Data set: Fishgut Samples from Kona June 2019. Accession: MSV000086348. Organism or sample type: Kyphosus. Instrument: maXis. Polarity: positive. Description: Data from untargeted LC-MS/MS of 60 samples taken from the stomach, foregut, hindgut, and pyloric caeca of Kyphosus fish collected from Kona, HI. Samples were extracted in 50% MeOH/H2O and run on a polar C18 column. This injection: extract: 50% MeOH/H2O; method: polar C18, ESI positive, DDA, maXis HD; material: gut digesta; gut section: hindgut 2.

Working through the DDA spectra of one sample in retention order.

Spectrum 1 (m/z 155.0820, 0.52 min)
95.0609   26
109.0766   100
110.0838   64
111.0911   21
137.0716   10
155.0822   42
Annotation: Composition C7H11N2O2+; not identified further. Confidence 1.00.
Chance of each structure for C7H10N2O2 [M+H]+: 2-(3,5-dimethylimidazol-4-yl)acetic acid, Cc1ncn(C)c1CC(=O)O 0.09 | 2-(2,3-dimethylimidazol-4-yl)acetic acid, Cc1ncc(CC(=O)O)n1C 0.03 | not listed 0.88
Assigned peaks: m/z 155.0822 precursor | m/z 137.0716 C7H9N2O+ loss of H2O | m/z 111.0911 C6H11N2+ loss of CO2 | m/z 109.0766 C6H9N2+ loss of CH2O2 | m/z 95.0609 C5H7N2+ loss of C2H4O2

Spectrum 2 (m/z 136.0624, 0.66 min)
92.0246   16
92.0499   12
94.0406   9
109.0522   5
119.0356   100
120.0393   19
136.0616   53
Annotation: Best formula C5H5N5 as [M+H]+; not identified further.
Assigned peaks: m/z 136.0616 precursor | m/z 119.0356 C5H3N4+ loss of NH3 | m/z 109.0522 C4H5N4+ loss of HCN | m/z 94.0406 C4H4N3+ loss of CH2N2 | m/z 92.0246 C4H2N3+ loss of CH4N2

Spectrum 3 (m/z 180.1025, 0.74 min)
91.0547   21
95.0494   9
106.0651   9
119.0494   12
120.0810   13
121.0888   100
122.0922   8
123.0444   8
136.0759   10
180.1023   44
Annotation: C10H14NO2+; most likely C10H13NO2 as [M+H]+. No structure assigned. Likely class: Pyridines and derivatives. Confidence 0.97.
Assigned peaks: m/z 180.1023 precursor | m/z 136.0759 C8H10NO+ loss of C2H4O | m/z 123.0444 C7H7O2+ loss of C3H7N | m/z 121.0888 C8H11N+• | m/z 120.0810 C8H10N+ loss of C2H4O2 | m/z 119.0494 C8H7O+ loss of C2H7NO | m/z 106.0651 C7H8N+ loss of C3H6O2 | m/z 95.0494 C6H7O+ loss of C4H7NO | m/z 91.0547 C7H7+ loss of C3H7NO2

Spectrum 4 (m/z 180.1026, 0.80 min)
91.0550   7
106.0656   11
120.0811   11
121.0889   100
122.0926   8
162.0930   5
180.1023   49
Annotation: C10H14NO2+; most likely C10H13NO2 as [M+H]+. No structure assigned. Likely class: Pyridines and derivatives. Confidence 0.97.
Assigned peaks: m/z 180.1023 precursor | m/z 121.0889 C8H11N+• | m/z 120.0811 C8H10N+ loss of C2H4O2 | m/z 106.0656 C7H8N+ loss of C3H6O2 | m/z 91.0550 C7H7+ loss of C3H7NO2

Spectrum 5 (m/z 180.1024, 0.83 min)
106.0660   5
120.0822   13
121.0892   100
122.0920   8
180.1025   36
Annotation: C10H14NO2+; most likely C10H13NO2 as [M+H]+. No structure assigned. Likely class: Pyridines and derivatives. Confidence 0.97.
Assigned peaks: m/z 180.1025 precursor | m/z 121.0892 C8H11N+• | m/z 106.0660 C7H8N+ loss of C3H6O2
